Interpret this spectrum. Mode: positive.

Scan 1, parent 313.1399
{236.0932, 100} [C12H14NO4+ loss of C2H7NO2] {278.1032, 88} [C14H16NO5+ loss of H2O + NH3] {208.0980, 84} [C11H14NO3+] {253.1197, 74} [C12H17N2O4+ loss of C2H4O2] {260.0928, 68} [C14H14NO4+ loss of 2 H2O + NH3] {311.1578, 55} {210.1105, 35} {297.1520, 31} {277.1212, 30} {218.0826, 27} [C12H12NO3+ loss of C2H9NO3] {254.1301, 20} {296.1088, 20} {223.1109, 20} {279.1109, 19} [C14H17NO5+•] {235.1115, 18} {190.0885, 18} {296.1721, 18} {234.1057, 17} {209.0976, 17} {280.1042, 16} {311.1139, 16} {103.0400, 16} [C4H7O3+].
ID: Ion formula C14H21N2O6+; adduct and structure open. tR 2.3 min.

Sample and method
Organism: Homo sapiens
MS platform: maXis
Preparation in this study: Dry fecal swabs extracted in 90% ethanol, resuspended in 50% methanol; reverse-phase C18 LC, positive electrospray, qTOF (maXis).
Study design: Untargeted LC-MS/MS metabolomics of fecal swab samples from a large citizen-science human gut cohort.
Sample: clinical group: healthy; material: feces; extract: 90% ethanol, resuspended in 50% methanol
Title: AmericanGut3K dataset
